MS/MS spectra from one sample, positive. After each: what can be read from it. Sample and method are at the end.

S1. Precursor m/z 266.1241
High (50-100%) at m/z 248.1132 [C10H18NO6+ loss of H2O]; 230.1029 [C10H16NO5+ loss of 2 H2O]; 98.0599 [C5H8NO+].
Mid (15-50%) at m/z 128.0699 [C6H10NO2+]; 97.0288 [C5H5O2+]; 194.0814 [C10H12NO3+ loss of H8O4]; 116.0705 [C5H10NO2+]; 182.0812 [C9H12NO3+ loss of CH8O4]; 212.0917 [C10H14NO4+ loss of 3 H2O]; 87.0456; 164.0694 [C9H10NO2+].
Low (0-15%) at m/z 96.0437 [C5H6NO+]; 249.1153; 124.0744 [C7H10NO+]; 231.1095; 170.0828; 110.0598 [C6H8NO+]; 112.0747 [C6H10NO+].
Assignment: C10H20NO7+; most likely C10H19NO7 as [M+H]+. No structure assigned. Class: Carboxylic acids and derivatives. Estimated probability 0.95. Eluted at 17 s.
Possible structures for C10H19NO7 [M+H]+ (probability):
- 0.30 1-[(3-carboxypropyl)amino]-1-deoxy-fructofuranose, O=C(O)CCCNCC1(O)OC(CO)C(O)C1O
- 0.09 O=C(O)CCCNCC1(O)OCC(O)C(O)C1O
- 0.06 O=C(O)CCCNC1C(O)OC(CO)C(O)C1O
- 0.04 O=C(O)CCCNCC(=O)C(O)C(O)C(O)CO
- 0.03 O=C(O)CCCNCC1OC(O)(CO)C(O)C1O
- 0.48 other

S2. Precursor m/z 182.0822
High (50-100%) at m/z 91.0547 [C7H7+ benzyl/tropylium]; 119.0491 [C8H7O+ loss of CH5NO2].
Mid (15-50%) at m/z 136.0757 [C8H10NO+ tyrosine immonium]; 123.0440 [C7H7O2+ loss of C2H5NO]; 95.0496 [C6H7O+ loss of C3H5NO2]; 107.0495 [C7H7O+ hydroxybenzyl].
Low (0-15%) at m/z 118.0654; 92.0581; 137.0783; 120.0526; 109.0643; 147.0433; 124.0459; 96.0524; 103.0538; 94.0392; 117.0571; 108.0811.
Assignment: Neutral formula C9H11NO3 ([M+H]+); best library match Tyrosine, SMILES NC(Cc1ccc(O)cc1)C(=O)O. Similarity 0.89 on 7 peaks. Eluted at 28 s.

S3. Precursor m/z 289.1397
High (50-100%) at m/z 175.0863 [C10H11N2O+]; 189.1023 [C11H13N2O+]; 217.0971 [C12H13N2O2+ loss of H8O4]; 147.0909 [C9H11N2+].
Mid (15-50%) at m/z 289.1386 [precursor]; 205.0964 [C11H13N2O2+ loss of CH8O4]; 193.0973 [C10H13N2O2+ loss of C2H8O4]; 163.0864 [C9H11N2O+]; 133.0752 [C8H9N2+]; 271.1275 [C12H19N2O5+ loss of H2O]; 235.1074 [C12H15N2O3+ loss of 3 H2O]; 161.1072 [C10H13N2+]; 187.0876 [C11H11N2O+]; 145.0766 [C9H9N2+]; 253.1186 [C12H17N2O4+ loss of 2 H2O]; 191.0823 [C10H11N2O2+ loss of C2H10O4]; 181.0961 [C9H13N2O2+]; 149.0703 [C8H9N2O+].
Assignment: C12H21N2O6+; most likely C12H20N2O6 as [M+H]+. No structure assigned. Class: Diazines. Estimated probability 1.00. Eluted at 31 s.
Possible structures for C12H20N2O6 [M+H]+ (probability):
- 0.09 4-[6-(2,3,4-trihydroxybutyl)pyrazin-2-yl]butane-1,2,3-triol, OCC(O)C(O)Cc1cncc(CC(O)C(O)CO)n1
- 0.06 4-[5-(2,3,4-trihydroxybutyl)pyrazin-2-yl]butane-1,2,3-triol, OCC(O)C(O)Cc1cnc(CC(O)C(O)CO)cn1 (in silico)
- 0.85 other

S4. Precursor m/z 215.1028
High (50-100%) at m/z 106.0650 [C7H8N+]; 134.0592 [C8H8NO+ loss of CH7NO3]; 124.0384 [C6H6NO2+ loss of C3H9NO2].
Mid (15-50%) at m/z 120.0442 [C7H6NO+ loss of C2H9NO3]; 137.1066 [C8H13N2+ loss of CH2O4]; 123.0549 [C6H7N2O+ loss of C3H8O3]; 123.0917 [C7H11N2+ loss of C2H4O4]; 108.0441 [C6H6NO+]; 94.0650 [C6H8N+]; 118.0674; 132.1003; 179.1168; 107.0694; 122.0212; 86.0990; 138.1062.
Low (0-15%) at m/z 108.0796 [C7H10N+]; 116.0497 [C8H6N+ loss of CH9NO4].
Assignment: C9H15N2O4+; most likely C9H14N2O4 as [M+H]+. No structure assigned. Estimated probability 0.96. Eluted at 34 s.

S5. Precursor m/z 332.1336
High (50-100%) at m/z 152.0709 [C8H10NO2+]; 108.0803 [C7H10N+].
Mid (15-50%) at m/z 136.0747 [C8H10NO+]; 314.1228 [C14H20NO7+ loss of H2O]; 134.0611 [C8H8NO+]; 236.0531; 124.0757 [C7H10NO+]; 332.1331 [precursor].
Low (0-15%) at m/z 138.0191 [C6H4NO3+]; 235.0696; 165.0543 [C9H9O3+]; 109.0847; 153.0742; 123.0672; 106.0635; 190.0530; 212.0553 [C9H10NO5+]; 99.0460.
Assignment: C14H22NO8+; most likely C14H21NO8 as [M+H]+. No structure assigned. Estimated probability 0.98. Eluted at 35 s.
Possible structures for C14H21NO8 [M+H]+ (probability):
- 0.07 Cc1ncc(COCC2OC(O)C(O)C(O)C2O)c(CO)c1O
- 0.04 Pyridoxine + O-Hex, Cc1ncc(COC2OC(CO)C(O)C(O)C2O)c(CO)c1O
- 0.89 other

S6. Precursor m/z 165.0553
High (50-100%) at m/z 95.0490 [C6H7O+ loss of C3H2O2]; 91.0544 [C7H7+ loss of C2H2O3]; 123.0437 [C7H7O2+ loss of C2H2O].
Mid (15-50%) at m/z 119.0484 [C8H7O+ loss of CH2O2]; 77.0402.
Low (0-15%) at m/z 103.0531 [C8H7+ loss of CH2O3]; 118.0416 [C8H6O+•]; 107.0510; 96.0534; 120.0553; 94.0447; 124.0547; 78.0585; 135.0934; 136.0954; 121.0807; 131.0777; 94.0656.
Assignment: Ion formula C9H9O3+; adduct and structure open. Estimated probability 1.00. Eluted at 37 s.

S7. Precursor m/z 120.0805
High (50-100%) at m/z 103.0534 [C8H7+ loss of NH3]; 91.0541 [C7H7+ loss of CH3N].
Mid (15-50%) at m/z 120.0799 [precursor]; 118.0689.
Low (0-15%) at m/z 104.0581; 77.0376 [C6H5+ loss of C2H5N]; 102.0463 [C8H6+•]; 84.0601; 92.0602; 117.0580; 72.9824; 108.0617.
Assignment: Ion formula C8H10N+; adduct and structure open. Estimated probability 1.00. Eluted at 73 s.

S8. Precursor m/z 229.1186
High (50-100%) at m/z 147.0921 [C9H11N2+ loss of CH6O4]; 133.0755 [C8H9N2+ loss of C2H8O4].
Mid (15-50%) at m/z 121.0744; 145.0761 [C9H9N2+ loss of CH8O4]; 163.0895; 175.0861 [C10H11N2O+ loss of 3 H2O]; 120.0700; 193.0989; 139.0863 [C7H11N2O+ loss of C3H6O3]; 229.1218; 109.0743; 135.0895; 92.0528; 151.0856 [C8H11N2O+ loss of C2H6O3]; 211.1076 [C10H15N2O3+ loss of H2O]; 149.0702 [C8H9N2O+ loss of C2H8O3]; 165.1011 [C9H13N2O+ loss of CH2O2 + H2O]; 133.0490 [C5H9O4+ loss of C5H8N2].
Assignment: C10H17N2O4+; most likely C10H16N2O4 as [M+H]+. No structure assigned. Estimated probability 0.97. Eluted at 83 s.

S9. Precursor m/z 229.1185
High (50-100%) at m/z 147.0913 [C9H11N2+ loss of CH6O4]; 133.0764 [C8H9N2+ loss of C2H8O4]; 145.0763 [C9H9N2+ loss of CH8O4]; 121.0766 [C7H9N2+]; 163.0865 [C9H11N2O+ loss of CH6O3]; 175.0882; 193.0957 [C10H13N2O2+ loss of 2 H2O].
Mid (15-50%) at m/z 132.0681 [C8H8N2+•]; 108.0671 [C6H8N2+•]; 151.0878; 149.0738; 135.0885; 146.0816; 109.0778; 120.0661 [C4H10NO3+]; 139.0870 [C7H11N2O+ loss of C3H6O3]; 130.0644 [C9H8N+ loss of CH9NO4]; 118.0503 [C4H8NO3+].
Assignment: C10H17N2O4+; most likely C10H16N2O4 as [M+H]+. No structure assigned. Class: Diazines. Estimated probability 0.96. Eluted at 85 s.

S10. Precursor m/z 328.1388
High (50-100%) at m/z 264.1245 [C14H18NO4+ loss of CH2O2 + H2O]; 120.0797 [C8H10N+]; 132.0799 [C9H10N+]; 246.1117 [C14H16NO3+ loss of CH6O4].
Mid (15-50%) at m/z 137.1070; 130.0643 [C9H8N+]; 292.1147; 162.0901 [C10H12NO+]; 182.0978; 282.1312 [C14H20NO5+ loss of CH2O2]; 117.0576 [C8H7N+•]; 197.1294; 176.0680; 103.0557; 244.0967 [C14H14NO3+ loss of CH8O4]; 265.1244; 105.0705 [C8H9+]; 166.0870 [C9H12NO2+].
Assignment: C15H22NO7+; most likely C15H21NO7 as [M+H]+. No structure assigned. Estimated probability 0.99. Eluted at 100 s.

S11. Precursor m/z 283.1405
High (50-100%) at m/z 134.0958 [C9H12N+]; 132.0806 [C9H10N+].
Mid (15-50%) at m/z 162.0919 [C10H12NO+]; 178.0864 [C10H12NO2+]; 206.0808 [C11H12NO3+ loss of CH7N3O]; 94.0657 [C6H8N+]; 119.0722 [C8H9N+•]; 120.0432; 108.0447 [C6H6NO+]; 117.0665 [C4H9N2O2+]; 161.1074 [C10H13N2+].
Low (0-15%) at m/z 135.0999; 205.0981 [C11H13N2O2+ loss of CH6N2O2]; 133.0845; 160.0767 [C10H10NO+]; 118.0634; 204.1111; 144.0818 [C10H10N+].
Assignment: C12H19N4O4+; most likely C12H18N4O4 as [M+H]+. No structure assigned. Estimated probability 0.92. Eluted at 106 s.

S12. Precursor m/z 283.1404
High (50-100%) at m/z 134.0962 [C9H12N+].
Mid (15-50%) at m/z 162.0907 [C10H12NO+]; 132.0802 [C9H10N+]; 178.0873 [C10H12NO2+]; 206.0840; 108.0452 [C6H6NO+]; 94.0647 [C6H8N+]; 119.0724 [C8H9N+•].
Low (0-15%) at m/z 110.0600 [C6H8NO+]; 265.1306 [C12H17N4O3+ loss of H2O]; 118.0651 [C8H8N+]; 120.0802 [C8H10N+]; 112.0864 [C5H10N3+]; 205.0964 [C11H13N2O2+ loss of CH6N2O2]; 135.0964; 144.0795 [C10H10N+]; 160.0755 [C10H10NO+]; 195.1448.
Assignment: C12H19N4O4+; most likely C12H18N4O4 as [M+H]+. No structure assigned. Class: Carboxylic acids and derivatives. Estimated probability 0.92. Eluted at 108 s.

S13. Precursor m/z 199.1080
High (50-100%) at m/z 135.0908 [C8H11N2+ loss of CH2O2 + H2O]; 133.0755 [C8H9N2+ loss of CH6O3]; 121.0753 [C7H9N2+ loss of C2H6O3]; 109.0751 [C6H9N2+ loss of C3H6O3]; 108.0677 [C6H8N2+•].
Mid (15-50%) at m/z 163.0869 [C9H11N2O+ loss of 2 H2O]; 107.0590 [C6H7N2+ loss of C3H8O3]; 134.0806; 137.1067 [C8H13N2+ loss of CH2O3]; 137.0708 [C7H9N2O+ loss of C2H6O2]; 125.0697 [C6H9N2O+ loss of C3H6O2]; 110.0780; 122.0813; 151.1228.
Low (0-15%) at m/z 132.0667; 136.0951; 145.0771 [C9H9N2+ loss of 3 H2O]; 118.0510 [C4H8NO3+ loss of C5H7N].
Assignment: C9H15N2O3+; most likely C9H14N2O3 as [M+H]+. No structure assigned. Class: Diazines. Estimated probability 0.97. Eluted at 112 s.
Possible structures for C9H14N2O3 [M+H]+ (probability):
- 0.36 2-Methyl-3-(2',3',4'-trihydroxybutyl)pyrazine, Cc1nccnc1CC(O)C(O)CO
- 0.17 4-(6-methylpyrazin-2-yl)butane-1,2,3-triol, Cc1cncc(CC(O)C(O)CO)n1
- 0.47 other

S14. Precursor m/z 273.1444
High (50-100%) at m/z 147.0919 [C9H11N2+]; 219.1127 [C12H15N2O2+ loss of 3 H2O]; 191.1171 [C11H15N2O+ loss of CH6O4]; 189.1017 [C11H13N2O+ loss of CH8O4]; 177.1019 [C10H13N2O+ loss of C2H8O4]; 145.0757 [C9H9N2+].
Mid (15-50%) at m/z 175.0855 [C10H11N2O+ loss of C2H10O4]; 121.0756 [C7H9N2+]; 255.1339 [C12H19N2O4+ loss of H2O]; 133.0753 [C8H9N2+]; 135.0891; 132.0691 [C8H8N2+•]; 159.0914 [C10H11N2+]; 237.1223 [C12H17N2O3+ loss of 2 H2O]; 134.0840 [C8H10N2+•]; 165.1014 [C9H13N2O+]; 173.1064 [C11H13N2+]; 163.0854 [C9H11N2O+].
Assignment: C12H21N2O5+; most likely C12H20N2O5 as [M+H]+. No structure assigned. Estimated probability 0.98. Eluted at 120 s.
Possible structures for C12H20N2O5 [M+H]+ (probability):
- 0.18 4-[5-(3,4-dihydroxybutyl)pyrazin-2-yl]butane-1,2,3-triol, OCC(O)CCc1cnc(CC(O)C(O)CO)cn1
- 0.82 other

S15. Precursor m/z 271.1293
High (50-100%) at m/z 147.0913 [C9H11N2+]; 175.0865 [C10H11N2O+ loss of C2H8O4]; 145.0760 [C9H9N2+]; 189.1016 [C11H13N2O+ loss of CH6O4]; 161.1048; 177.1007; 159.0903 [C10H11N2+]; 253.1523.
Mid (15-50%) at m/z 133.0753 [C8H9N2+]; 121.0747 [C7H9N2+]; 187.0861 [C11H11N2O+ loss of CH8O4]; 163.0871 [C9H11N2O+]; 193.0965 [C10H13N2O2+ loss of C2H6O3]; 134.0837 [C8H10N2+•]; 149.0713 [C8H9N2O+]; 205.0963 [C11H13N2O2+ loss of CH6O3]; 132.0673 [C8H8N2+•]; 223.1071 [C11H15N2O3+ loss of CH4O2].
Assignment: C12H19N2O5+; most likely C12H18N2O5 as [M+H]+. No structure assigned. Estimated probability 0.91. Eluted at 135 s.
Possible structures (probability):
- 0.43 OCC(O)C=Cc1cnc(CC(O)C(O)CO)cn1 as [M+H]+
- 0.06 4-[6-(2,3,4-trihydroxybutyl)pyrazin-2-yl]butane-1,2,3-triol, OCC(O)C(O)Cc1cncc(CC(O)C(O)CO)n1 as [M+H-H2O]+
- 0.51 other

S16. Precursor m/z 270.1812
High (50-100%) at m/z 253.1539 [C13H21N2O3+ loss of NH3]; 217.1341 [C13H17N2O+ loss of 2 H2O + NH3]; 163.1206; 235.1428 [C13H19N2O2+ loss of H2O + NH3]; 147.0911 [C9H11N2+].
Mid (15-50%) at m/z 175.1218 [C11H15N2+ loss of C2H9NO3]; 133.0743; 189.1021 [C11H13N2O+ loss of C2H11NO2]; 175.0844; 189.1382 [C12H17N2+ loss of CH7NO3]; 161.1056; 162.1165; 163.0840; 145.0755 [C9H9N2+]; 164.0930 [C9H12N2O+•]; 121.0762 [C7H9N2+]; 159.0924 [C10H11N2+]; 270.1831 [precursor].
Assignment: Tentative composition C13H24N3O3+. Estimated probability 0.51. Eluted at 138 s.

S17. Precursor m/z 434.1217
High (50-100%) at m/z 233.0606; 127.0390 [C6H7O3+]; 179.0491; 162.0226 [C5H8NO3S+].
Mid (15-50%) at m/z 130.0486 [C5H8NO3+]; 144.0102 [C5H6NO2S+]; 245.0612; 187.0530; 142.0363 [C5H6N2O3+•]; 170.0253; 148.0750 [C9H10NO+]; 234.0646; 328.1505 [C14H22N3O6+]; 110.0584; 128.0406; 308.0937 [C15H18NO4S+].
Low (0-15%) at m/z 109.0770 [C6H9N2+]; 181.0950.
Assignment: C16H24N3O9S+; most likely C16H23N3O9S as [M+H]+. No structure assigned. Class: Carboxylic acids and derivatives. Estimated probability 0.91. Eluted at 162 s.

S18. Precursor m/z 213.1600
High (50-100%) at m/z 195.1503 [C11H19N2O+ loss of H2O]; 147.0910 [C9H11N2+ loss of C2H10O2]; 138.1151.
Mid (15-50%) at m/z 165.1018 [C9H13N2O+ loss of C2H8O]; 109.0765 [C6H9N2+]; 213.1608 [precursor]; 177.1383 [C11H17N2+ loss of 2 H2O]; 122.0827 [C7H10N2+•]; 166.1104 [C9H14N2O+•]; 137.1079 [C8H13N2+ loss of C3H8O2]; 196.1537; 94.0661 [C6H8N+]; 151.1236 [C9H15N2+ loss of C2H6O2]; 148.0986 [C9H12N2+•].
Low (0-15%) at m/z 82.0646 [C5H8N+]; 139.0859 [C7H11N2O+ loss of C4H10O]; 123.0910 [C7H11N2+ loss of C4H10O2]; 133.0765 [C8H9N2+ loss of C3H12O2].
Assignment: Ion formula C11H21N2O2+; adduct and structure open. Class: Azoles. Estimated probability 0.99. Eluted at 165 s.

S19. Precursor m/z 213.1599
High (50-100%) at m/z 195.1491 [C11H19N2O+ loss of H2O]; 138.1142; 147.0916 [C9H11N2+ loss of C2H10O2].
Mid (15-50%) at m/z 165.1037; 177.1391 [C11H17N2+ loss of 2 H2O]; 122.0833 [C7H10N2+•]; 109.0748 [C6H9N2+]; 137.1075 [C8H13N2+ loss of C3H8O2]; 166.1090 [C9H14N2O+•]; 213.1604 [precursor]; 151.1219 [C9H15N2+ loss of C2H6O2]; 148.0993 [C9H12N2+•]; 135.0895; 136.0985 [C8H12N2+•]; 94.0649 [C6H8N+].
Low (0-15%) at m/z 121.0759; 165.1345; 104.0495 [C7H6N+].
Assignment: Ion formula C11H21N2O2+; adduct and structure open. Class: Azoles. Estimated probability 0.99. Eluted at 167 s.

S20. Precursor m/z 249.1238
High (50-100%) at m/z 163.0867 [C9H11N2O+ loss of C4H6O2].
Mid (15-50%) at m/z 145.0750 [C9H9N2+]; 249.1227 [precursor]; 146.0827 [C9H10N2+•]; 164.0895.
Low (0-15%) at m/z 133.0757 [C8H9N2+]; 187.1180; 176.0950; 232.1152; 135.0884; 84.0839; 149.0686; 110.9791; 118.0610; 121.0741; 119.0578; 91.0519; 191.0976.
Assignment: C13H17N2O3+; most likely C13H16N2O3 as [M+H]+. No structure assigned. Estimated probability 0.79. Eluted at 175 s.

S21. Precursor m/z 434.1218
High (50-100%) at m/z 162.0214 [C5H8NO3S+]; 233.0592; 127.0389 [C6H7O3+]; 179.0498 [C13H7O+].
Mid (15-50%) at m/z 144.0115 [C5H6NO2S+]; 142.0316 [C6H8NOS+]; 116.0168 [C4H6NOS+]; 308.0901 [C10H18N3O6S+]; 130.0480.
Low (0-15%) at m/z 291.0639 [C10H15N2O6S+]; 163.0260; 245.0570; 359.0900 [C14H19N2O7S+ loss of C2H5NO2]; 128.0413; 202.0492; 215.0511; 187.0535; 287.0699 [C11H15N2O5S+].
Assignment: C16H24N3O9S+; most likely C16H23N3O9S as [M+H]+. No structure assigned. Class: Carboxylic acids and derivatives. Estimated probability 0.94. Eluted at 180 s.

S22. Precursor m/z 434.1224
High (50-100%) at m/z 162.0222 [C5H8NO3S+]; 127.0382 [C6H7O3+]; 179.0499 [C13H7O+]; 233.0599.
Mid (15-50%) at m/z 116.0170 [C4H6NOS+]; 308.0903 [C10H18N3O6S+]; 144.0103 [C5H6NO2S+]; 187.0532; 130.0501 [C5H8NO3+]; 163.0329 [C8H7N2S+]; 245.0564.
Low (0-15%) at m/z 142.0299; 189.0533; 114.0357; 179.0815 [C9H11N2O2+]; 160.0724 [C5H10N3O3+]; 235.0555 [C7H11N2O7+]; 164.0134.
Assignment: C16H24N3O9S+; most likely C16H23N3O9S as [M+H]+. No structure assigned. Class: Carboxylic acids and derivatives. Estimated probability 0.92. Eluted at 181 s.

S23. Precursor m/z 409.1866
High (50-100%) at m/z 188.0712 [C11H10NO2+].
Mid (15-50%) at m/z 146.0599 [C9H8NO+]; 205.0972 [C11H13N2O2+].
Low (0-15%) at m/z 189.0744; 144.0803 [C10H10N+]; 159.0915 [C10H11N2+]; 147.0623; 170.0591; 118.0646.
Assignment: Ion formula C22H25N4O4+; adduct and structure open. Class: Indoles and derivatives. Estimated probability 0.99. Eluted at 186 s.
Possible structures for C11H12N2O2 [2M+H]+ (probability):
- 0.30 Tryptophan, NC(Cc1c[nH]c2ccccc12)C(=O)O
- 0.70 other

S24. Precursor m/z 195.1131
High (50-100%) at m/z 177.1017 [C10H13N2O+ loss of H2O]; 195.1131 [precursor]; 108.0668; 109.0758 [C6H9N2+ loss of C4H6O2]; 121.0753 [C7H9N2+ loss of C3H6O2].
Mid (15-50%) at m/z 93.0568 [C6H7N+•]; 94.0644 [C6H8N+]; 149.1059; 125.0469 [C6H7NO2+•]; 135.0913 [C8H11N2+ loss of C2H4O2]; 107.0614 [C6H7N2+ loss of C4H8O2]; 122.0837 [C7H10N2+•]; 134.0801; 159.0931; 80.0520.
Low (0-15%) at m/z 135.0531; 122.0596 [C7H8NO+ loss of C3H7NO]; 193.1321.
Assignment: C10H15N2O2+; most likely C10H14N2O2 as [M+H]+. No structure assigned. Class: Carboxylic acids and derivatives. Estimated probability 0.96. Eluted at 205 s.

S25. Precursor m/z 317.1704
High (50-100%) at m/z 317.1706 [precursor]; 149.1065 [C9H13N2+]; 299.1587 [C14H23N2O5+ loss of H2O]; 209.1285 [C11H17N2O2+]; 245.1289 [C14H17N2O2+ loss of H8O4]; 191.1182 [C11H15N2O+]; 135.0928 [C8H11N2+]; 239.1385 [C12H19N2O3+ loss of C2H6O3]; 217.1345 [C13H17N2O+].
Mid (15-50%) at m/z 175.1221 [C11H15N2+]; 203.1189 [C12H15N2O+]; 221.1285 [C12H17N2O2+ loss of C2H8O4]; 281.1508 [C14H21N2O4+ loss of 2 H2O]; 263.1371 [C14H19N2O3+ loss of 3 H2O]; 162.1161 [C10H14N2+•]; 163.1233 [C10H15N2+]; 161.1058; 251.1425.
Assignment: C14H25N2O6+; most likely C14H24N2O6 as [M+H]+. No structure assigned. Estimated probability 0.95. Eluted at 205 s.
Possible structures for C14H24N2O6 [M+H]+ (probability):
- 0.15 CC(c1cnc(C(C)C(O)C(O)CO)cn1)C(O)C(O)CO
- 0.85 other

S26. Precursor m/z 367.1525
High (50-100%) at m/z 188.0706 [C11H10NO2+]; 146.0604 [C9H8NO+].
Mid (15-50%) at m/z 144.0797 [C10H10N+]; 229.0982 [C13H13N2O2+]; 156.0817 [C11H10N+]; 130.0650 [C9H8N+]; 332.1141 [C17H18NO6+ loss of H2O + NH3]; 179.0819.
Low (0-15%) at m/z 258.1117 [C15H16NO3+]; 276.1234 [C15H18NO4+ loss of C2H5NO3]; 202.0844; 303.1319 [C16H19N2O4+ loss of CH2O2 + H2O]; 218.0655 [C8H12NO6+]; 170.0606 [C11H8NO+]; 132.0807 [C9H10N+]; 183.0918 [C12H11N2+]; 365.1746; 168.0808 [C12H10N+].
Assignment: Formula C17H22N2O7, ion [M+H]+. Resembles 1-beta-D-Glucopyranosyl-L-tryptophan (NC(Cc1cn(C2OC(CO)C(O)C(O)C2O)c2ccccc12)C(=O)O) but not peak for peak; possibly an isomer. Eluted at 207 s.

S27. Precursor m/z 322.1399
High (50-100%) at m/z 244.1082 [C13H14N3O2+ loss of C2H6O3]; 262.1186 [C13H16N3O3+ loss of C2H4O2]; 232.1080 [C12H14N3O2+ loss of C3H6O3]; 216.1131 [C12H14N3O+].
Mid (15-50%) at m/z 215.1053; 258.1232 [C14H16N3O2+ loss of CH2O2 + H2O]; 286.1183 [C15H16N3O3+ loss of 2 H2O]; 304.1286 [C15H18N3O4+ loss of H2O]; 146.0705 [C8H8N3+]; 245.1098.
Low (0-15%) at m/z 214.0972 [C12H12N3O+]; 263.1206; 226.0979 [C13H12N3O+ loss of C2H8O4]; 202.0968 [C11H12N3O+]; 268.1078 [C15H14N3O2+ loss of 3 H2O]; 160.0868 [C9H10N3+]; 228.1123 [C13H14N3O+ loss of C2H6O4]; 240.1128 [C14H14N3O+ loss of CH6O4].
Assignment: C15H20N3O5+; most likely C15H19N3O5 as [M+H]+. No structure assigned. Estimated probability 0.98. Eluted at 216 s.

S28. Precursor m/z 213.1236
High (50-100%) at m/z 123.0910 [C7H11N2+ loss of C3H6O3]; 149.1075 [C9H13N2+ loss of CH2O2 + H2O]; 135.0913 [C8H11N2+ loss of C2H6O3]; 147.0908 [C9H11N2+ loss of CH6O3].
Mid (15-50%) at m/z 177.1019 [C10H13N2O+ loss of 2 H2O]; 122.0836 [C7H10N2+•]; 134.0838 [C8H10N2+•]; 108.0689 [C6H8N2+•]; 121.0744; 133.0757 [C8H9N2+ loss of C2H8O3]; 120.0681 [C7H8N2+•]; 151.0871 [C8H11N2O+ loss of C2H6O2]; 107.0597 [C6H7N2+].
Low (0-15%) at m/z 150.1097; 213.1202; 136.0975; 148.0988 [C9H12N2+•]; 132.0675 [C8H8N2+•].
Assignment: C10H17N2O3+; most likely C10H16N2O3 as [M+H]+. No structure assigned. Class: Diazines. Estimated probability 0.96. Eluted at 219 s.
Possible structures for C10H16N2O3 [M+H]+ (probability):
- 0.13 4-(5,6-dimethylpyrazin-2-yl)butane-1,2,3-triol, Cc1ncc(CC(O)C(O)CO)nc1C
- 0.06 Cc1cnc(C)c(CC(O)C(O)CO)n1 (in silico)
- 0.03 Cc1cnc(CC(O)C(O)CO)c(C)n1 (in silico)
- 0.78 other

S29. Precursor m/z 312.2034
High (50-100%) at m/z 253.1554 [C13H21N2O3+ loss of CH5N3]; 163.1230 [C10H15N2+].
Mid (15-50%) at m/z 217.1334 [C13H17N2O+ loss of CH9N3O2]; 235.1442 [C13H19N2O2+ loss of CH7N3O]; 175.1227 [C11H15N2+]; 312.2024 [precursor]; 260.1385; 205.1350 [C12H17N2O+].
Low (0-15%) at m/z 222.1710 [C11H20N5+ loss of C3H6O3]; 162.1146 [C10H14N2+•]; 254.1579; 189.1387 [C12H17N2+]; 147.0912 [C9H11N2+]; 295.1772 [C14H23N4O3+ loss of NH3]; 278.1501; 164.1253; 218.1319; 191.1185 [C11H15N2O+].
Assignment: Tentative composition C14H26N5O3+. Estimated probability 0.59. Eluted at 223 s.

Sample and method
Source: Solanum tuberosum
MS platform: maXis Impact
Method: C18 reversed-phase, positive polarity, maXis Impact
Strain: Mountain Rose
Material: potato tuber
Flesh color: Red
Treatment: Fries
Data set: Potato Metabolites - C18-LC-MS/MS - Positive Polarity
Keywords: Potato metabolites
Repository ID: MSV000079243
